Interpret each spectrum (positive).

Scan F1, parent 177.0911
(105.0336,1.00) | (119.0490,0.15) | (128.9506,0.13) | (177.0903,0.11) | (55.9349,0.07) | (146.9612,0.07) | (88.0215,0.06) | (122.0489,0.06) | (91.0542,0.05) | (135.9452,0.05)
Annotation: The ion is C11H13O2+. Observed at 4.0 min.
Peaks:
  91.0542 C7H7+ loss of C4H6O2
  105.0336 C7H5O+ loss of C4H8O
  119.0490 C8H7O+ loss of C3H6O
  177.0903 C11H13O2+ (precursor)

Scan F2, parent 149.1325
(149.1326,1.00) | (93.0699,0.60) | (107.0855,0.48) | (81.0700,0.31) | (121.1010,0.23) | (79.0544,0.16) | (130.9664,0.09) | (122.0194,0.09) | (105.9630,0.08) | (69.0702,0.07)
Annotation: The ion is C11H17+. Observed at 4.2 min.
Peaks:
  69.0702 C5H9+ loss of C6H8
  79.0544 C6H7+ loss of C5H10
  81.0700 C6H9+ loss of C5H8
  93.0699 C7H9+ loss of C4H8
  107.0855 C8H11+ loss of C3H6
  121.1010 C9H13+ loss of C2H4
  149.1326 C11H17+ (precursor)

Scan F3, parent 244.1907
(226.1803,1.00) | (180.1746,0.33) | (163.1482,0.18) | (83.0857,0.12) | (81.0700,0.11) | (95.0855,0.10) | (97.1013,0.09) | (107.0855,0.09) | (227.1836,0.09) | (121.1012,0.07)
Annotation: C13H26NO3+; most likely C13H25NO3 as [M+H]+. No structure assigned. Class: Fatty Acyls. Observed at 4.3 min.
Peaks:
  81.0700 C6H9+ loss of C7H17NO3
  83.0857 C6H11+ loss of C7H15NO3
  95.0855 C7H11+ loss of C6H15NO3
  97.1013 C7H13+ loss of C6H13NO3
  107.0855 C8H11+ loss of C5H15NO3
  121.1012 C9H13+ loss of C4H13NO3
  163.1482 C12H19+ loss of CH7NO3
  180.1746 C12H22N+ loss of CH2O2 + H2O
  226.1803 C13H24NO2+ loss of H2O
Possible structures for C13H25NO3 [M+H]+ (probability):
  0.21 13-amino-13-oxotridecanoic acid, NC(=O)CCCCCCCCCCCC(=O)O (in silico)
  0.79 none of these

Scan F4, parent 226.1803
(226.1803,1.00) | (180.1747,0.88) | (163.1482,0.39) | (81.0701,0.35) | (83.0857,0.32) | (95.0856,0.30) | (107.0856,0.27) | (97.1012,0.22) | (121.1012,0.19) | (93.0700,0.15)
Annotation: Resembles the [M+H-H2O]+ spectrum of FA 13:1;O2 (m/z 227.1642); the precursor differs by +HN -O. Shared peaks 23, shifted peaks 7. Ion formula C13H24NO2+. Most simply O replaced by NH (such as acid to amide), position undetermined. The formula is firmer than the structure. May be an in-source fragment of F3. Observed at 4.3 min.
Peaks:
  81.0701 C6H9+ loss of C7H15NO2
  83.0857 C6H11+ loss of C7H13NO2
  93.0700 C7H9+ loss of C6H15NO2
  95.0856 C7H11+ loss of C6H13NO2
  97.1012 C7H13+ loss of C6H11NO2
  107.0856 C8H11+ loss of C5H13NO2
  121.1012 C9H13+ loss of C4H11NO2
  163.1482 C12H19+ loss of CH5NO2
  180.1747 C12H22N+ loss of CH2O2
  226.1803 C13H24NO2+ (precursor)

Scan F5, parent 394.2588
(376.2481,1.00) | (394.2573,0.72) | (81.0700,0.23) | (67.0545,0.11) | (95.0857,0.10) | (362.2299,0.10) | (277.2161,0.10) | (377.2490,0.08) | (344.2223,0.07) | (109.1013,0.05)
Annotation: The ion is C22H36NO5+. Observed at 4.5 min.
Peaks:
  67.0545 C5H7+
  81.0700 C6H9+
  95.0857 C7H11+
  109.1013 C8H13+
  277.2161 C18H29O2+ loss of C4H7NO3
  344.2223 C21H30NO3+ loss of CH6O2
  376.2481 C22H34NO4+ loss of H2O
  394.2573 C22H36NO5+ (precursor)

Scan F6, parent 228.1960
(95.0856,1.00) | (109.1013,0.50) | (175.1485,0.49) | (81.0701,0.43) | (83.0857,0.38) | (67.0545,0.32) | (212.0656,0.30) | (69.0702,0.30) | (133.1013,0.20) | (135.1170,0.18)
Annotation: The ion is C13H26NO2+. Class: Fatty Acyls. Observed at 4.6 min.
Peaks:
  67.0545 C5H7+ loss of C8H19NO2
  69.0702 C5H9+ loss of C8H17NO2
  81.0701 C6H9+ loss of C7H17NO2
  83.0857 C6H11+ loss of C7H15NO2
  95.0856 C7H11+ loss of C6H15NO2
  109.1013 C8H13+ loss of C5H13NO2
  133.1013 C10H13+ loss of C3H13NO2
  135.1170 C10H15+ loss of C3H11NO2
  175.1485 C13H19+ loss of 2 H2O + NH3

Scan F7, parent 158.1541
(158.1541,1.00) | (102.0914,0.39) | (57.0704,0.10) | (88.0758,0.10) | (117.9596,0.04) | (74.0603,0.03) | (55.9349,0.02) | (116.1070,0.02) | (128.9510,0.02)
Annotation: C9H20NO+; most likely C9H19NO as [M+H]+. No structure assigned. Observed at 4.6 min.
Peaks:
  57.0704 C4H9+ loss of C5H11NO
  74.0603 C3H8NO+ loss of C6H12
  88.0758 C4H10NO+ loss of C5H10
  102.0914 C5H12NO+ loss of C4H8
  116.1070 C6H14NO+ loss of C3H6
  158.1541 C9H20NO+ (precursor)

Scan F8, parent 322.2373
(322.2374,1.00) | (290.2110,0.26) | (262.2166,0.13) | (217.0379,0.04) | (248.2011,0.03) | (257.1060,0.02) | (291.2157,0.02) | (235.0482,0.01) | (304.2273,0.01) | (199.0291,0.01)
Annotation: C19H32NO3+; most likely C19H31NO3 as [M+H]+. No structure assigned. Observed at 4.8 min.
Peaks:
  248.2011 C16H26NO+ loss of C3H6O2
  262.2166 C17H28NO+ loss of C2H4O2
  290.2110 C18H28NO2+ loss of CH4O
  304.2273 C19H30NO2+ loss of H2O
  322.2374 C19H32NO3+ (precursor)
Possible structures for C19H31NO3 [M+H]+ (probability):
  0.26 methyl 12-(5-hydroxy-6-methyl-2-pyridinyl)dodecanoate, COC(=O)CCCCCCCCCCCc1ccc(O)c(C)n1
  0.74 none of these

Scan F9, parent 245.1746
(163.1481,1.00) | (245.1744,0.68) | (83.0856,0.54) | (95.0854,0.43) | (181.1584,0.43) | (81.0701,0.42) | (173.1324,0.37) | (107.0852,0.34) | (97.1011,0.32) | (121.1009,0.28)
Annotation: [M+H]+ of Brassylic acid (C13H24O4); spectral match. OC(=O)CCCCCCCCCCCC(=O)O Branching and double-bond position are not determined by this spectrum. Observed at 4.9 min.
Peaks:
  81.0701 C6H9+ loss of C7H16O4
  83.0856 C6H11+ loss of C7H14O4
  95.0854 C7H11+ loss of C6H14O4
  97.1011 C7H13+ loss of C6H12O4
  107.0852 C8H11+ loss of C5H14O4
  121.1009 C9H13+ loss of C4H12O4
  163.1481 C12H19+ loss of CH6O4
  173.1324 C13H17+ loss of H8O4
  181.1584 C12H21O+ loss of CH2O2 + H2O
  245.1744 C13H25O4+ (precursor)

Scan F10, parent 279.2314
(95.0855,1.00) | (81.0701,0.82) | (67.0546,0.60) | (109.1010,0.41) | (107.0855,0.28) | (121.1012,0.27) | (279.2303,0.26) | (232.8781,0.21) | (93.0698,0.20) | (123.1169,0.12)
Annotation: The ion is C18H31O2+. Class: Fatty Acyls. Observed at 4.9 min.
Peaks:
  67.0546 C5H7+
  81.0701 C6H9+ loss of C12H22O2
  93.0698 C7H9+ loss of C11H22O2
  95.0855 C7H11+ loss of C11H20O2
  107.0855 C8H11+ loss of C10H20O2
  109.1010 C8H13+ loss of C10H18O2
  121.1012 C9H13+ loss of C9H18O2
  123.1169 C9H15+ loss of C9H16O2
  279.2303 C18H31O2+ (precursor)

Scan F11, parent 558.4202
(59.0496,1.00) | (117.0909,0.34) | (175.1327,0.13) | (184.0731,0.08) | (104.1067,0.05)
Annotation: [M+NH4]+ of C27H56O10: PPG (9), CC(O)COC(C)COC(C)COC(C)COC(C)COC(C)COC(C)COC(C)COC(C)CO. Class: Organooxygen compounds. Observed at 4.9 min.
Peaks:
  59.0496 C3H7O+
  117.0909 C6H13O2+
  175.1327 C9H19O3+
Possible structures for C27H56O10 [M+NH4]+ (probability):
  0.97 PPG (9), CC(O)COC(C)COC(C)COC(C)COC(C)COC(C)COC(C)COC(C)COC(C)CO
  0.03 none of these

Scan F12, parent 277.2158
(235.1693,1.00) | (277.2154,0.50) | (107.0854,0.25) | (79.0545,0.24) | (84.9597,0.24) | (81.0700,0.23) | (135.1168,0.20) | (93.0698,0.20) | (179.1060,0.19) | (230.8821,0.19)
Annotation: The ion is C18H29O2+. Observed at 5.1 min.
Peaks:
  79.0545 C6H7+ loss of C12H22O2
  81.0700 C6H9+ loss of C12H20O2
  93.0698 C7H9+ loss of C11H20O2
  107.0854 C8H11+ loss of C10H18O2
  135.1168 C10H15+ loss of C8H14O2
  179.1060 C11H15O2+ loss of C7H14
  235.1693 C15H23O2+ loss of C3H6
  277.2154 C18H29O2+ (precursor)

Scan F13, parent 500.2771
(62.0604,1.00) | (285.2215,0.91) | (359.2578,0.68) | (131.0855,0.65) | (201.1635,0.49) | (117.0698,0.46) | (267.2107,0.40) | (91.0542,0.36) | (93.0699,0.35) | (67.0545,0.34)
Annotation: Fragments are those of a lysophosphatidylethanolamine. Mass fits LPE 20:5, C25H42NO7P, as [M+H]+. Observed at 5.2 min.
Peaks:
  62.0604 C2H8NO+
  67.0545 C5H7+
  91.0542 C7H7+
  93.0699 C7H9+
  117.0698 C9H9+
  131.0855 C10H11+
  201.1635 C15H21+
  267.2107 C20H27+
  285.2215 C20H29O+
  359.2578 C23H35O3+ loss of C2H8NO4P

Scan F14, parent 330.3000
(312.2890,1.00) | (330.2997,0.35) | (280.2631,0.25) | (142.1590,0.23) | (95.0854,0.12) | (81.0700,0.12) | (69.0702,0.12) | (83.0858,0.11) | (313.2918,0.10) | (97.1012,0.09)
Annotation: C19H40NO3+; most likely C19H39NO3 as [M+H]+. No structure assigned. Observed at 5.2 min.
Peaks:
  69.0702 C5H9+
  81.0700 C6H9+
  83.0858 C6H11+
  95.0854 C7H11+
  97.1012 C7H13+
  142.1590 C9H20N+ loss of C10H20O3
  280.2631 C18H34NO+ loss of CH6O2
  312.2890 C19H38NO2+ loss of H2O
  330.2997 C19H40NO3+ (precursor)
Possible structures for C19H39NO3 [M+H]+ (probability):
  0.06 CCCCCCCCC(N)C(O)CCCCCCCC(=O)OC (in silico)
  0.06 methyl 9-amino-10-hydroxyoctadecanoate, CCCCCCCCC(O)C(N)CCCCCCCC(=O)OC
  0.88 none of these

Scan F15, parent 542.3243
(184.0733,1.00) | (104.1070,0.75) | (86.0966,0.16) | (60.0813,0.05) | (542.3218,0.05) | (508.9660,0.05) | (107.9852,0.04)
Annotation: Fragments are those of a lysophosphatidylcholine. Mass fits LPC 20:5, C28H48NO7P, as [M+H]+. Observed at 5.2 min.
Peaks:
  60.0813 C3H10N+
  86.0966 C5H12N+
  104.1070 C5H14NO+
  107.9852 CH3NO3P+
  184.0733 C5H15NO4P+
  542.3218 C28H49NO7P+ (precursor)

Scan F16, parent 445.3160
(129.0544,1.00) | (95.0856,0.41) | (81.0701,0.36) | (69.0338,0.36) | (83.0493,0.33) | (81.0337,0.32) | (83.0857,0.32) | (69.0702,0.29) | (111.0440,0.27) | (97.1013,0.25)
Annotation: The ion is C24H45O7+. Observed at 5.3 min.
Peaks:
  69.0338 C4H5O+
  69.0702 C5H9+
  81.0337 C5H5O+
  81.0701 C6H9+
  83.0493 C5H7O+
  83.0857 C6H11+
  95.0856 C7H11+
  97.1013 C7H13+
  111.0440 C6H7O2+
  129.0544 C6H9O3+

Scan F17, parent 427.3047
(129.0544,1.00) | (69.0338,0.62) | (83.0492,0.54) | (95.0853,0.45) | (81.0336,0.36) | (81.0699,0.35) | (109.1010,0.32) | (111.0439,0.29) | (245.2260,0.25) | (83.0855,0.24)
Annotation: The ion is C24H43O6+. Class: Fatty Acyls. Observed at 5.3 min.
Peaks:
  69.0338 C4H5O+
  81.0336 C5H5O+
  81.0699 C6H9+
  83.0492 C5H7O+
  83.0855 C6H11+
  95.0853 C7H11+
  109.1010 C8H13+
  111.0439 C6H7O2+
  129.0544 C6H9O3+
  245.2260 C18H29+ loss of C6H14O6
Possible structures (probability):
  0.09 CCCCCC=CCC=CCCCCCCCC(=O)OC(CO)C1OCC(O)C1O as [M+H]+
  0.04 CCCCCCC(O)CC=CCCCCCCCC(=O)OC(CO)C1OCC(O)C1O as [M+H-H2O]+
  0.87 none of these

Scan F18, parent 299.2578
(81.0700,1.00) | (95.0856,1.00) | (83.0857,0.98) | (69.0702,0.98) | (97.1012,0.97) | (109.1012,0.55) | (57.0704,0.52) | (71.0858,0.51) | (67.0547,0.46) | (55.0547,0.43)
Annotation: The ion is C18H35O3+. Observed at 5.3 min.
Peaks:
  55.0547 C4H7+
  57.0704 C4H9+
  67.0547 C5H7+
  69.0702 C5H9+
  71.0858 C5H11+
  81.0700 C6H9+
  83.0857 C6H11+
  95.0856 C7H11+
  97.1012 C7H13+
  109.1012 C8H13+ loss of C10H22O3

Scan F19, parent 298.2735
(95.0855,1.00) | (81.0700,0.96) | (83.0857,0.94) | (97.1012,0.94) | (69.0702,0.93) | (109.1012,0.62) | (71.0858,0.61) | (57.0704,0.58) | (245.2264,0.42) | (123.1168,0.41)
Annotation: The ion is C18H36NO2+. Observed at 5.3 min.
Peaks:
  57.0704 C4H9+
  69.0702 C5H9+
  71.0858 C5H11+
  81.0700 C6H9+
  83.0857 C6H11+
  95.0855 C7H11+
  97.1012 C7H13+
  109.1012 C8H13+ loss of C10H23NO2
  123.1168 C9H15+ loss of C9H21NO2
  245.2264 C18H29+ loss of 2 H2O + NH3

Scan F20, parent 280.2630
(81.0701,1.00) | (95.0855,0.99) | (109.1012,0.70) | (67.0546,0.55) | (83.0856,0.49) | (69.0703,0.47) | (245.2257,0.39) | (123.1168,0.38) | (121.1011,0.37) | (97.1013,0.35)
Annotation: The ion is C18H34NO+. Observed at 5.3 min.
Peaks:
  67.0546 C5H7+
  69.0703 C5H9+
  81.0701 C6H9+ loss of C12H25NO
  83.0856 C6H11+ loss of C12H23NO
  95.0855 C7H11+ loss of C11H23NO
  97.1013 C7H13+ loss of C11H21NO
  109.1012 C8H13+ loss of C10H21NO
  121.1011 C9H13+ loss of C9H21NO
  123.1168 C9H15+ loss of C9H19NO
  245.2257 C18H29+ loss of H2O + NH3

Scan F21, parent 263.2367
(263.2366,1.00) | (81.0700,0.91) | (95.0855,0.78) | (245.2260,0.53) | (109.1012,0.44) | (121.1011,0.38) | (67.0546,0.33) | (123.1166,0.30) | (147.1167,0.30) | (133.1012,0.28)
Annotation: The ion is C18H31O+. Observed at 5.4 min.
Peaks:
  67.0546 C5H7+ loss of C13H24O
  81.0700 C6H9+ loss of C12H22O
  95.0855 C7H11+ loss of C11H20O
  109.1012 C8H13+ loss of C10H18O
  121.1011 C9H13+ loss of C9H18O
  123.1166 C9H15+ loss of C9H16O
  133.1012 C10H13+ loss of C8H18O
  147.1167 C11H15+ loss of C7H16O
  245.2260 C18H29+ loss of H2O
  263.2366 C18H31O+ (precursor)

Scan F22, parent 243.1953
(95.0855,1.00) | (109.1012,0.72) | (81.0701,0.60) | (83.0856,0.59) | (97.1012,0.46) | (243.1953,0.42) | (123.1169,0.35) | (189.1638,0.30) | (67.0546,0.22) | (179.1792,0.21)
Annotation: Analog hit: FA 18:2;O | [M+H]+ | delta -54.0470 | -C4H6. (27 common, 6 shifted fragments) That gives C14H26O3 ([M+H]+). The scaffold is a hypothesis. Observed at 5.5 min.
Peaks:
  67.0546 C5H7+ loss of C9H20O3
  81.0701 C6H9+ loss of C8H18O3
  83.0856 C6H11+ loss of C8H16O3
  95.0855 C7H11+ loss of C7H16O3
  97.1012 C7H13+ loss of C7H14O3
  109.1012 C8H13+ loss of C6H14O3
  123.1169 C9H15+ loss of C5H12O3
  189.1638 C14H21+ loss of 3 H2O
  243.1953 C14H27O3+ (precursor)

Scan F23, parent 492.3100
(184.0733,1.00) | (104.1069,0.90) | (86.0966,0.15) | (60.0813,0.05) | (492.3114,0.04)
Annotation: LPC 16:2, C24H46NO7P, [M+H]+; lysophosphatidylcholine by its class-specific fragments. Observed at 5.5 min.
Peaks:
  60.0813 C3H10N+
  86.0966 C5H12N+
  104.1069 C5H14NO+
  184.0733 C5H15NO4P+
  492.3114 C24H47NO7P+ (precursor)

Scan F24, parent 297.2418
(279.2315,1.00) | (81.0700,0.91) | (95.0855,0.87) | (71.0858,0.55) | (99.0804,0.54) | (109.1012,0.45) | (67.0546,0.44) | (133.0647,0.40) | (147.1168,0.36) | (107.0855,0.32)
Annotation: The ion is C18H33O3+. Observed at 5.6 min.
Peaks:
  67.0546 C5H7+
  71.0858 C5H11+
  81.0700 C6H9+
  95.0855 C7H11+
  99.0804 C6H11O+ loss of C12H22O2
  107.0855 C8H11+ loss of C10H22O3
  109.1012 C8H13+ loss of C10H20O3
  133.0647 C9H9O+ loss of C9H24O2
  147.1168 C11H15+ loss of C7H18O3
  279.2315 C18H31O2+ loss of H2O

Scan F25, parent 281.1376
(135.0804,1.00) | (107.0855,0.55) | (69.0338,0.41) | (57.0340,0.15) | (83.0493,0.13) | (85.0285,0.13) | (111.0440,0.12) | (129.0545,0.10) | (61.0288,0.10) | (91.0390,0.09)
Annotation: The ion is C15H21O5+. Observed at 5.6 min.
Peaks:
  57.0340 C3H5O+
  61.0288 C2H5O2+
  69.0338 C4H5O+
  83.0493 C5H7O+ loss of C10H14O4
  85.0285 C4H5O2+ loss of C11H16O3
  91.0390 C3H7O3+ loss of C12H14O2
  107.0855 C8H11+ loss of C7H10O5
  111.0440 C6H7O2+ loss of C9H14O3
  129.0545 C6H9O3+ loss of C9H12O2
  135.0804 C9H11O+ loss of C6H10O4
Possible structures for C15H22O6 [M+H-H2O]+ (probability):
  0.27 Cc1ccc(C2OC(CO)C(O)C(C(O)CO)O2)cc1C
  0.09 Cc1ccc(C2OCC(O)C(C(O)C(O)CO)O2)cc1C
  0.07 Cc1ccc(C2OCC(O)C(C(O)C(O)CO)O2)c(C)c1
  0.57 none of these

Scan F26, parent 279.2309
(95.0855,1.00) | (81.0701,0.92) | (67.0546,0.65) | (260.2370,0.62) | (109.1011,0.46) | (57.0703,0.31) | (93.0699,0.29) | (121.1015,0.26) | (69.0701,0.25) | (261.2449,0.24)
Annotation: The ion is C18H31O2+. Class: Fatty Acyls. Observed at 5.6 min.
Peaks:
  57.0703 C4H9+
  67.0546 C5H7+
  69.0701 C5H9+
  81.0701 C6H9+ loss of C12H22O2
  93.0699 C7H9+ loss of C11H22O2
  95.0855 C7H11+ loss of C11H20O2
  109.1011 C8H13+ loss of C10H18O2
  121.1015 C9H13+ loss of C9H18O2

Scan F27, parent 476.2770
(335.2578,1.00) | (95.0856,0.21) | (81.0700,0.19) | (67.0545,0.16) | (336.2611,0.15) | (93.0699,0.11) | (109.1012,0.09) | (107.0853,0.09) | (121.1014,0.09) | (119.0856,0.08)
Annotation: lysophosphatidylethanolamine; LPE 18:3; C23H42NO7P; [M+H]+. Observed at 5.6 min.
Peaks:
  67.0545 C5H7+
  81.0700 C6H9+
  93.0699 C7H9+
  95.0856 C7H11+
  107.0853 C8H11+
  109.1012 C8H13+
  119.0856 C9H11+
  121.1014 C9H13+
  335.2578 C21H35O3+ loss of C2H8NO4P

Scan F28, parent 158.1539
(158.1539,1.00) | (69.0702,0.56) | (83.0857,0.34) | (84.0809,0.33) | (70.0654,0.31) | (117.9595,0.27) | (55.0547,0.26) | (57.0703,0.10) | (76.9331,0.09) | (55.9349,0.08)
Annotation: C9H20NO+; most likely C9H19NO as [M+H]+. No structure assigned. Observed at 5.7 min.
Peaks:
  55.0547 C4H7+ loss of C5H13NO
  57.0703 C4H9+ loss of C5H11NO
  69.0702 C5H9+ loss of C4H11NO
  70.0654 C4H8N+ loss of C5H12O
  83.0857 C6H11+ loss of C3H9NO
  84.0809 C5H10N+ loss of C4H10O
  158.1539 C9H20NO+ (precursor)

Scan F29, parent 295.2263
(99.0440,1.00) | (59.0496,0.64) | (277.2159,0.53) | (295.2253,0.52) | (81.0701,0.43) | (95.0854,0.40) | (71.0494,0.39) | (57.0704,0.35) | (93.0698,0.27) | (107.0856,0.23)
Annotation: The ion is C18H31O3+. Observed at 5.7 min.
Peaks:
  57.0704 C4H9+
  59.0496 C3H7O+
  71.0494 C4H7O+
  81.0701 C6H9+
  93.0698 C7H9+
  95.0854 C7H11+
  99.0440 C5H7O2+ loss of C13H24O
  107.0856 C8H11+ loss of C10H20O3
  277.2159 C18H29O2+ loss of H2O
  295.2253 C18H31O3+ (precursor)

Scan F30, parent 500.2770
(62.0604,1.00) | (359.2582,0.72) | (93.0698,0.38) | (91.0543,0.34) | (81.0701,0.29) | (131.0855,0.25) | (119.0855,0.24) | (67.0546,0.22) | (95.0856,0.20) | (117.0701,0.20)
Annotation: Fragments are those of a lysophosphatidylethanolamine. Mass fits LPE 20:5, C25H42NO7P, as [M+H]+. Observed at 5.8 min.
Peaks:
  62.0604 C2H8NO+
  67.0546 C5H7+
  81.0701 C6H9+
  91.0543 C7H7+
  93.0698 C7H9+
  95.0856 C7H11+
  117.0701 C9H9+
  119.0855 C9H11+
  131.0855 C10H11+
  359.2582 C23H35O3+ loss of C2H8NO4P

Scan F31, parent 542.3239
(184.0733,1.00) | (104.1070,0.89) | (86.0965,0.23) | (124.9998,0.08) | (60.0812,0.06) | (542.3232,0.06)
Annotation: Lipid: LPC 20:5 (C28H48NO7P, [M+H]+). Observed at 5.8 min.
Peaks:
  60.0812 C3H10N+
  86.0965 C5H12N+
  104.1070 C5H14NO+
  124.9998 C2H6O4P+
  184.0733 C5H15NO4P+
  542.3232 C28H49NO7P+ (precursor)

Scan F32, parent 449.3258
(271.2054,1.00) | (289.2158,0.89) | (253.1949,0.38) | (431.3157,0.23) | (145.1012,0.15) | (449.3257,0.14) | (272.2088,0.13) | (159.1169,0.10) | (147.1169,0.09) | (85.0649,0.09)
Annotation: The ion is C27H45O5+. Class: Steroids and steroid derivatives. Observed at 5.8 min.
Peaks:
  85.0649 C5H9O+
  145.1012 C11H13+
  147.1169 C11H15+
  159.1169 C12H15+
  271.2054 C19H27O+ loss of C8H18O4
  289.2158 C19H29O2+ loss of C8H16O3
  431.3157 C27H43O4+ loss of H2O
  449.3257 C27H45O5+ (precursor)

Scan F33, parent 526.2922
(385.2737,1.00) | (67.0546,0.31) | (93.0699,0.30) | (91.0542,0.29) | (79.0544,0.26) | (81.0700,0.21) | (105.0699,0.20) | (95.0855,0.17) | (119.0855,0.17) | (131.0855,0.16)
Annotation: Lipid: LPE 22:6 (C27H44NO7P, [M+H]+). Observed at 6.0 min.
Peaks:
  67.0546 C5H7+
  79.0544 C6H7+
  81.0700 C6H9+
  91.0542 C7H7+
  93.0699 C7H9+
  95.0855 C7H11+
  105.0699 C8H9+
  119.0855 C9H11+
  131.0855 C10H11+
  385.2737 C25H37O3+ loss of C2H8NO4P

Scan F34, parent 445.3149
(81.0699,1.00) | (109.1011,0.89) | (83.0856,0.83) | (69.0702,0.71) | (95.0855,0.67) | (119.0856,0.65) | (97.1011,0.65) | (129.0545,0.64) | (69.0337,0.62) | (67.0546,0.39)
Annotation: The ion is C24H45O7+. Observed at 6.0 min.
Peaks:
  67.0546 C5H7+
  69.0337 C4H5O+
  69.0702 C5H9+
  81.0699 C6H9+
  83.0856 C6H11+
  95.0855 C7H11+
  97.1011 C7H13+
  109.1011 C8H13+
  119.0856 C9H11+
  129.0545 C6H9O3+

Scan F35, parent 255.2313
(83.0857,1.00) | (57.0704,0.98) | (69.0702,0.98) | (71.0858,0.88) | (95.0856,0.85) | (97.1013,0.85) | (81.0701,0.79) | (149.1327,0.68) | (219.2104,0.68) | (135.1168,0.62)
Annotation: The ion is C16H31O2+. Observed at 6.1 min.
Peaks:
  57.0704 C4H9+ loss of C12H22O2
  69.0702 C5H9+ loss of C11H22O2
  71.0858 C5H11+ loss of C11H20O2
  81.0701 C6H9+ loss of C10H22O2
  83.0857 C6H11+ loss of C10H20O2
  95.0856 C7H11+ loss of C9H20O2
  97.1013 C7H13+ loss of C9H18O2
  135.1168 C10H15+ loss of C6H16O2
  219.2104 C16H27+ loss of 2 H2O

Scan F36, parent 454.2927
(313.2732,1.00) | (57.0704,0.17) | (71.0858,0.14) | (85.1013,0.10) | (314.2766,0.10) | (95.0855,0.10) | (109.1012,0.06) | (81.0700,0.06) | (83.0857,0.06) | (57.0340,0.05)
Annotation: [M+H]+ of LPE 16:0, C21H44NO7P (rule-based lipid annotation). Branching and the place of the chain on the backbone are not determined. Observed at 6.1 min.
Peaks:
  57.0340 C3H5O+
  57.0704 C4H9+
  71.0858 C5H11+
  81.0700 C6H9+
  83.0857 C6H11+
  85.1013 C6H13+
  95.0855 C7H11+
  109.1012 C8H13+
  313.2732 C19H37O3+ loss of C2H8NO4P

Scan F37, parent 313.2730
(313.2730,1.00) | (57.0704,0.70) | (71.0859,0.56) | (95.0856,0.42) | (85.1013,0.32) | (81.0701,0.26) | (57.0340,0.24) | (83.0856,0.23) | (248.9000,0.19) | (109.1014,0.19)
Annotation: The ion is C19H37O3+. Class: Glycerolipids. Possibly formed in the source. Observed at 6.1 min.
Peaks:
  57.0340 C3H5O+
  57.0704 C4H9+
  71.0859 C5H11+
  81.0701 C6H9+
  83.0856 C6H11+
  85.1013 C6H13+
  95.0856 C7H11+
  109.1014 C8H13+
  313.2730 C19H37O3+ (precursor)

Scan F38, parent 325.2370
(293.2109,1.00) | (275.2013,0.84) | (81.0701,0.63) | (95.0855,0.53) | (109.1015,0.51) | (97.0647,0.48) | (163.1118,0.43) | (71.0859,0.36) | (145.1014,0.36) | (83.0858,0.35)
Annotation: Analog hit: FA 18:2;O3 | [M+H-H2O]+ | delta +14.0157 | +CH2. 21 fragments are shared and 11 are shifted. That gives C19H33O4+. The scaffold is a hypothesis. Observed at 6.1 min.
Peaks:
  81.0701 C6H9+
  83.0858 C6H11+
  95.0855 C7H11+
  97.0647 C6H9O+
  109.1015 C8H13+
  145.1014 C11H13+ loss of C8H20O4
  163.1118 C11H15O+ loss of C8H18O3
  275.2013 C18H27O2+ loss of CH6O2
  293.2109 C18H29O3+ loss of CH4O

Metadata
Organism: Mus musculus
Acquired on: Q Exactive
Preparation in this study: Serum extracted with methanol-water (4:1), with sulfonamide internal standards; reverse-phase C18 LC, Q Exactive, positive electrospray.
Strain: C57BL/6N
Treatment: sleep deprivation
Extract: methanol-water (4:1)
Method: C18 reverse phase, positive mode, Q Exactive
Material: serum
Data set: ONR Primary - plasma
Accession: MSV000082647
